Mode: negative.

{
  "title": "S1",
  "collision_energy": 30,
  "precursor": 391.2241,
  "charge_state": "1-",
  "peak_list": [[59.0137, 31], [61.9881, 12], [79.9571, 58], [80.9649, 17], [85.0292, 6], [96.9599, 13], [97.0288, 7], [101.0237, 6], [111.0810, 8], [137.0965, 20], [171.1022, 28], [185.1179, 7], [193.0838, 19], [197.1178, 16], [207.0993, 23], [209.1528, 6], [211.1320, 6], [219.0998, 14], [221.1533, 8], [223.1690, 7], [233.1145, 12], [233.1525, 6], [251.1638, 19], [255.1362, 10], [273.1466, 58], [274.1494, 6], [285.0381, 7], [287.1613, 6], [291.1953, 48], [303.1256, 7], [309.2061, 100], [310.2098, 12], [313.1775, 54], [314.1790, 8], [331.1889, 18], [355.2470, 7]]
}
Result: The ion is C20H36ClO5-. Another ion of the same compound would help confirm this. RT 249 s.
Peaks: 59.0137: C2H3O2- | 85.0292: C4H5O2- | 97.0288: C5H5O2- | 101.0237: C4H5O3- | 111.0810: C7H11O- | 137.0965: C9H13O- | 171.1022: C9H15O3- | 185.1179: C10H17O3- | 197.1178: C11H17O3- | 223.1690: C14H23O2- | 255.1362: C11H24ClO4- | 291.1953: C18H27O3- | 309.2061: C18H29O4- (C2H7ClO lost) | 313.1775: C14H30ClO5- (C6H6 lost) | 355.2470: C20H35O5- (HCl lost)

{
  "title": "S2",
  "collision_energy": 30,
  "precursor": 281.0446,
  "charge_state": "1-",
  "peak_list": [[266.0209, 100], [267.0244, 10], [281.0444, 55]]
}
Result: C16H9O5-; most likely C16H10O5 as [M-H]-. No structure assigned. RT 245 s.
Structure candidates for C16H10O5 [M-H]-, most likely first: 18% 9-O-Methylcoumestrol, COc1ccc2c(c1)oc1c3ccc(O)cc3oc(=O)c21 | 82% not listed

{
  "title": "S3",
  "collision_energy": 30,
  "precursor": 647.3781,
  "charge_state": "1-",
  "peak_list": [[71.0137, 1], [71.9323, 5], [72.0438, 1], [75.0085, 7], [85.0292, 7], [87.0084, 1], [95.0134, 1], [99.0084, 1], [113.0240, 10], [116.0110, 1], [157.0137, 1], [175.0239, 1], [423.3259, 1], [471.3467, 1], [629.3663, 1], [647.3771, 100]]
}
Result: C36H56O10, [M-H]-: Olean-12-en-28-oic acid, 3-(beta-D-glucopyranuronosyloxy)-23-hydroxy-, (3beta,5xi,9xi,18xi)- or an isomer (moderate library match). CC1(C)CCC2(C(=O)O)CCC3(C)C(=CCC4C5(C)CCC(OC6OC(C(=O)O)C(O)C(O)C6O)C(C)(CO)C5CCC43C)C2C1. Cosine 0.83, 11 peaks. RT 247 s.
Peaks: 71.0137: C3H3O2- | 75.0085: C2H3O3- | 85.0292: C4H5O2- | 87.0084: C3H3O3- | 95.0134: C5H3O2- | 99.0084: C4H3O3- | 113.0240: C5H5O3- | 157.0137: C6H5O5- | 175.0239: C6H7O6- | 423.3259: C29H43O2- | 471.3467: C30H47O4- | 647.3771: precursor

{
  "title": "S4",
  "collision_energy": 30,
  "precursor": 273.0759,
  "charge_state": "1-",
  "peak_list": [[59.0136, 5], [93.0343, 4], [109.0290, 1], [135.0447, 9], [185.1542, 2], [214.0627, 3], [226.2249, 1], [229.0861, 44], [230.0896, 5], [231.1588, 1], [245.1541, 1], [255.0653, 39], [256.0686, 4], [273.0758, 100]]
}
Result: C15H13O5-; most likely C15H14O5 as [M-H]-. No structure assigned. RT 245 s.
Peaks: 59.0136: C2H3O2- | 93.0343: C6H5O- | 135.0447: C8H7O2- | 229.0861: C14H13O3- (CO2 lost) | 255.0653: C15H11O4- (H2O lost) | 273.0758: precursor

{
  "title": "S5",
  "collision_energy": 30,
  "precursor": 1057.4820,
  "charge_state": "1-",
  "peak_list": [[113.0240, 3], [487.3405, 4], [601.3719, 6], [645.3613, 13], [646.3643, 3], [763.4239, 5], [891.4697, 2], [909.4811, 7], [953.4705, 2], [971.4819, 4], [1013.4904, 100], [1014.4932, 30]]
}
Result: The ion is C51H77O23-. RT 251 s.
Peaks: 487.3405: C30H47O5- | 601.3719: C35H53O8- | 645.3613: C36H53O10- | 763.4239: C41H63O13- | 909.4811: C47H73O17- | 1013.4904: C50H77O21- (CO2 lost)

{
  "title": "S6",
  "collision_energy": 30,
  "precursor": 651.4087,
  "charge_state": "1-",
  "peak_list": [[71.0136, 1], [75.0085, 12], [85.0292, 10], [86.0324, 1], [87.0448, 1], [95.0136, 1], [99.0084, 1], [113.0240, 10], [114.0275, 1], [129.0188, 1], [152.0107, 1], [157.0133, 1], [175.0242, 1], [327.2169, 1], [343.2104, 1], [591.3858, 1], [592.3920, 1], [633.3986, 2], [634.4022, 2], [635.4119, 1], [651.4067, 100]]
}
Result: C36H59O10-; most likely C36H60O10 as [M-H]-. No structure assigned. RT 246 s.
Peaks: 71.0136: C3H3O2- | 75.0085: C2H3O3- | 85.0292: C4H5O2- | 87.0448: C4H7O2- | 95.0136: C5H3O2- | 99.0084: C4H3O3- | 113.0240: C5H5O3- | 129.0188: C5H5O4- | 157.0133: C6H5O5- | 175.0242: C6H7O6- | 327.2169: C18H31O5- | 343.2104: C18H31O6- | 633.3986: C36H57O9- (H2O lost) | 651.4067: precursor

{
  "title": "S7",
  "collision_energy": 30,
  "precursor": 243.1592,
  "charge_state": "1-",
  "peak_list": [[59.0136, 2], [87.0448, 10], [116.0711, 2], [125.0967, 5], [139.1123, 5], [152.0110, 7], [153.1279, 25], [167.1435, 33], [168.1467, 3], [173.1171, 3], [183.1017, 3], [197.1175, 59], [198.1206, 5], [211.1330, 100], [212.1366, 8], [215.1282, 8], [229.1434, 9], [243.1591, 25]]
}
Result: The ion is C13H23O4-. RT 253 s.
Peaks: 87.0448: C4H7O2- | 125.0967: C8H13O- | 139.1123: C9H15O- | 153.1279: C10H17O- (C3H6O3 lost) | 167.1435: C11H19O- (C2H4O3 lost) | 197.1175: C11H17O3- (C2H6O lost) | 211.1330: C12H19O3- (CH4O lost) | 215.1282: C11H19O4- (C2H4 lost) | 229.1434: C12H21O4- (CH2 lost) | 243.1591: precursor

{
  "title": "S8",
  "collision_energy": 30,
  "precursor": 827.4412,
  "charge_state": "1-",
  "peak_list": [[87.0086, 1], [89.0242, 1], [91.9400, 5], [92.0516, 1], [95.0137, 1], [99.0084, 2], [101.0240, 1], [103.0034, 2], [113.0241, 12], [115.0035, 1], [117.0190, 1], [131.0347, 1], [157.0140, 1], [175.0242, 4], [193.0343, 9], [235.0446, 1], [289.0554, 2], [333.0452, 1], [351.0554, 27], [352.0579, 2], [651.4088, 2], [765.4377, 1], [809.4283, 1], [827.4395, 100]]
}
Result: C42H67O16-; most likely C42H68O16 as [M-H]-. No structure assigned. RT 250 s.
Peaks: 89.0242: C3H5O3- | 99.0084: C4H3O3- | 101.0240: C4H5O3- | 103.0034: C3H3O4- | 113.0241: C5H5O3- | 131.0347: C5H7O4- | 175.0242: C6H7O6- | 193.0343: C6H9O7- | 289.0554: C11H13O9- | 351.0554: C12H15O12- | 651.4088: C36H59O10- | 827.4395: precursor

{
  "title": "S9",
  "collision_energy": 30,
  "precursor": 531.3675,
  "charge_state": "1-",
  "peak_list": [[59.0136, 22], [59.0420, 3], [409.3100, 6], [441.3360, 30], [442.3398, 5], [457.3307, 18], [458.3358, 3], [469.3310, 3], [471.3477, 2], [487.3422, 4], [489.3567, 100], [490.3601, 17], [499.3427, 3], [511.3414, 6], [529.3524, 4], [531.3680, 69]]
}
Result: The ion is C32H51O6-. RT 248 s.
Peaks: 59.0136: C2H3O2- | 409.3100: C28H41O2- | 441.3360: C29H45O3- (C3H6O3 lost) | 457.3307: C29H45O4- (C3H6O2 lost) | 487.3422: C30H47O5- (C2H4O lost) | 489.3567: C30H49O5- (C2H2O lost) | 531.3680: precursor

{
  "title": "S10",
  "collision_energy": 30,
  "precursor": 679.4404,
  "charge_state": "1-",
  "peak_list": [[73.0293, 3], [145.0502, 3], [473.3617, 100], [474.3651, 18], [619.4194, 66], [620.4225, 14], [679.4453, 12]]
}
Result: C38H63O10-; most likely C36H60O8 as [M+CH3COO]-. No structure assigned. RT 244 s.
Structure candidates for C36H60O8 [M+CH3COO]-, most likely first: 12% CC1OC(OC2CC(C)(CO)CC3C4=CCC5C6(C)CCC(O)C(C)(CO)C6CCC5(C)C4(C)CCC23C)C(O)C(O)C1O | 88% not listed
Peaks: 473.3617: C30H49O4- | 619.4194: C36H59O8- (C2H4O2 lost) | 679.4453: precursor

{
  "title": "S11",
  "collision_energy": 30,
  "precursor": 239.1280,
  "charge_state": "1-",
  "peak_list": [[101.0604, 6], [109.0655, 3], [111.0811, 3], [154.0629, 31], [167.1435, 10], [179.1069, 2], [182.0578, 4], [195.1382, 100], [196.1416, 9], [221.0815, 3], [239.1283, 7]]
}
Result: C13H19O4-; most likely C13H20O4 as [M-H]-. No structure assigned. RT 247 s.
Structure candidates for C13H20O4 [M-H]-, most likely first: 7% CC(C)CC(=O)C1=C(O)C(CC(C)C)OC1=O | 7% CC(C)(C)C(=O)C1(O)OC(=O)C=C1C(C)(C)C (in silico) | 86% not listed
Peaks: 101.0604: C5H9O2- | 154.0629: C8H10O3-• | 167.1435: C11H19O- (C2O3 lost) | 195.1382: C12H19O2- (CO2 lost) | 239.1283: precursor

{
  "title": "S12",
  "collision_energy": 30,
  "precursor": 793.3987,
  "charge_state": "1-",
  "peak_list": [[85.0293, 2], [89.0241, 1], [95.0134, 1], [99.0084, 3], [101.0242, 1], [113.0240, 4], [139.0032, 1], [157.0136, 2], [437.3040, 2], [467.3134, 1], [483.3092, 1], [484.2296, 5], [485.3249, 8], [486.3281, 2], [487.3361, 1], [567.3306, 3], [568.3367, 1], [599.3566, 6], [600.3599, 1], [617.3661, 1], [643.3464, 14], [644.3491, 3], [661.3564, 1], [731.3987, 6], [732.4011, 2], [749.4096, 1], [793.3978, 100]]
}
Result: C41H61O15-; most likely C41H62O15 as [M-H]-. No structure assigned. RT 248 s.
Peaks: 85.0293: C4H5O2- | 89.0241: C3H5O3- | 95.0134: C5H3O2- | 99.0084: C4H3O3- | 101.0242: C4H5O3- | 113.0240: C5H5O3- | 157.0136: C6H5O5- | 437.3040: C29H41O3- | 483.3092: C30H43O5- | 484.2296: C24H36O10-• | 485.3249: C30H45O5- | 567.3306: C34H47O7- | 599.3566: C35H51O8- | 617.3661: C35H53O9- | 643.3464: C36H51O10- | 661.3564: C36H53O11- | 731.3987: C40H59O12- (CH2O3 lost) | 749.4096: C40H61O13- (CO2 lost) | 793.3978: precursor

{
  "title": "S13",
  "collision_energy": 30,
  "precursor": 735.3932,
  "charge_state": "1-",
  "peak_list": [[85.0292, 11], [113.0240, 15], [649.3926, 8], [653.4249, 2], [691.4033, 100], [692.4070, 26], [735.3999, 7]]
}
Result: C39H59O13-; most likely C39H60O13 as [M-H]-. No structure assigned. RT 251 s.
Peaks: 85.0292: C4H5O2- | 113.0240: C5H5O3- | 649.3926: C36H57O10- (C3H2O3 lost) | 691.4033: C38H59O11- (CO2 lost) | 735.3999: precursor

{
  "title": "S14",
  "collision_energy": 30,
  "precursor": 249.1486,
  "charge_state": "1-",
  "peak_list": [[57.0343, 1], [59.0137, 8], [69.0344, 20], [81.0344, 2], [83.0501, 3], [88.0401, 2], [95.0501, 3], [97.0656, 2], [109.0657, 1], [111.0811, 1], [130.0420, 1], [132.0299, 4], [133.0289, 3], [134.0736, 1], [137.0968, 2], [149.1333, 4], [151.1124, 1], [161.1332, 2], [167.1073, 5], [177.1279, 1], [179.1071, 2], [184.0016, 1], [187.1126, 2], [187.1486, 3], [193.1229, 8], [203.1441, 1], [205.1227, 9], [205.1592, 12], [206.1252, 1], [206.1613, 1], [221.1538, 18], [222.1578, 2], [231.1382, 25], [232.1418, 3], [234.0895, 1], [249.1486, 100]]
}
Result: The ion is C15H21O3-. Likely class: Fatty Acyls. RT 248 s.
Peaks: 57.0343: C3H5O- | 59.0137: C2H3O2- | 69.0344: C4H5O- | 81.0344: C5H5O- | 83.0501: C5H7O- | 95.0501: C6H7O- | 97.0656: C6H9O- | 109.0657: C7H9O- | 111.0811: C7H11O- | 133.0289: C8H5O2- | 137.0968: C9H13O- | 149.1333: C11H17- | 151.1124: C10H15O- (C5H6O2 lost) | 161.1332: C12H17- (C3H4O3 lost) | 167.1073: C10H15O2- (C5H6O lost) | 177.1279: C12H17O- (C3H4O2 lost) | 179.1071: C11H15O2- (C4H6O lost) | 187.1126: C13H15O- (C2H6O2 lost) | 187.1486: C14H19- (CH2O3 lost) | 193.1229: C12H17O2- (C3H4O lost) | 203.1441: C14H19O- (CH2O2 lost) | 205.1227: C13H17O2- (C2H4O lost) | 205.1592: C14H21O- (CO2 lost) | 221.1538: C14H21O2- (CO lost) | 231.1382: C15H19O2- (H2O lost) | 249.1486: precursor

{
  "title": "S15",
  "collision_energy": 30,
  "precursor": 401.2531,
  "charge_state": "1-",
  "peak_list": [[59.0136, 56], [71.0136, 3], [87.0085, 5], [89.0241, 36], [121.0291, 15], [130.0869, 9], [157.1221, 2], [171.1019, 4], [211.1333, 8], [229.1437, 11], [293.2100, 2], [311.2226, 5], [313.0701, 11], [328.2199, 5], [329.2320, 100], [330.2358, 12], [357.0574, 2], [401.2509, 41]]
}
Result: Ion formula probably C21H37O7-. RT 245 s.
Peaks: 59.0136: C2H3O2- | 87.0085: C3H3O3- | 89.0241: C3H5O3- | 121.0291: C7H5O2- | 171.1019: C9H15O3- | 211.1333: C12H19O3- | 229.1437: C12H21O4- | 311.2226: C18H31O4- (C3H6O3 lost) | 329.2320: C18H33O5- (C3H4O2 lost) | 401.2509: precursor

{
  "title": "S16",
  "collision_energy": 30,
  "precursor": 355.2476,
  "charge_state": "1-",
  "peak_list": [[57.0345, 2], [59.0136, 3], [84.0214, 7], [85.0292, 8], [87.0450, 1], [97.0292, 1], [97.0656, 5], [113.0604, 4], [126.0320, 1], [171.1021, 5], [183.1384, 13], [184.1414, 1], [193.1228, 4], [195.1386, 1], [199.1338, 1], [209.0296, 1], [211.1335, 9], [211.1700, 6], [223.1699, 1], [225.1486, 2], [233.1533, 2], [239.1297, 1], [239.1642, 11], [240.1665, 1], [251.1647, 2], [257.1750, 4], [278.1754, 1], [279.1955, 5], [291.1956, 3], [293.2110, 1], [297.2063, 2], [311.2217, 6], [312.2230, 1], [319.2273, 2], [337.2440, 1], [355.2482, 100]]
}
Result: C20H35O5-; most likely C20H36O5 as [M-H]-. No structure assigned. RT 245 s.
Peaks: 57.0345: C3H5O- | 59.0136: C2H3O2- | 85.0292: C4H5O2- | 87.0450: C4H7O2- | 97.0292: C5H5O2- | 97.0656: C6H9O- | 113.0604: C6H9O2- | 171.1021: C9H15O3- | 183.1384: C11H19O2- | 193.1228: C12H17O2- | 195.1386: C12H19O2- | 199.1338: C11H19O3- | 211.1335: C12H19O3- | 211.1700: C13H23O2- | 223.1699: C14H23O2- | 225.1486: C13H21O3- | 239.1642: C14H23O3- | 251.1647: C15H23O3- | 257.1750: C14H25O4- (C6H10O lost) | 279.1955: C17H27O3- (C3H8O2 lost) | 291.1956: C18H27O3- (C2H8O2 lost) | 293.2110: C18H29O3- (C2H6O2 lost) | 297.2063: C17H29O4- (C3H6O lost) | 311.2217: C18H31O4- (C2H4O lost) | 319.2273: C20H31O3- (2 H2O lost) | 355.2482: precursor

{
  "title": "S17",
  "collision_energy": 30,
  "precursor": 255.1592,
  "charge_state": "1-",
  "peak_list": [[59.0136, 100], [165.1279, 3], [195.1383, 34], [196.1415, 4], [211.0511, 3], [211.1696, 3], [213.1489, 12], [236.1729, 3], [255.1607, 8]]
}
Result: The ion is C14H23O4-. RT 251 s.
Peaks: 59.0136: C2H3O2- | 195.1383: C12H19O2- (C2H4O2 lost) | 213.1489: C12H21O3- (C2H2O lost) | 255.1607: precursor

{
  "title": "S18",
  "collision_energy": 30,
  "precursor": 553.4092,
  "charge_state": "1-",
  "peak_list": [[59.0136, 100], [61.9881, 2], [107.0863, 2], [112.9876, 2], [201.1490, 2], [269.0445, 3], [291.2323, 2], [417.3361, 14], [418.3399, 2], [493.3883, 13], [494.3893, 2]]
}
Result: Ion formula probably C32H57O7-. RT 249 s.
Peaks: 59.0136: C2H3O2- | 417.3361: C27H45O3- | 493.3883: C30H53O5- (C2H4O2 lost)

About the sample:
Organism or sample type: Medicago sativa (alfalfa silage)
MS platform: Thermo Orbitrap Exploris 120
Study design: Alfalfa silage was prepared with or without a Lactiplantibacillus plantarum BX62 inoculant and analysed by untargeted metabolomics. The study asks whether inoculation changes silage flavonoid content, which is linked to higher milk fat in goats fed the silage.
Preparation in this study: Freeze-dried silage extracted with methanol:acetonitrile:water (2:2:1) with internal standards, sonicated. Kinetex C18 UPLC, Orbitrap Exploris 120, positive and negative ESI, data-dependent MS/MS.
Treatment: no inoculation (water spray control)
Material: alfalfa silage
Method: negative mode
Run details: factor: No inoculation
Dataset: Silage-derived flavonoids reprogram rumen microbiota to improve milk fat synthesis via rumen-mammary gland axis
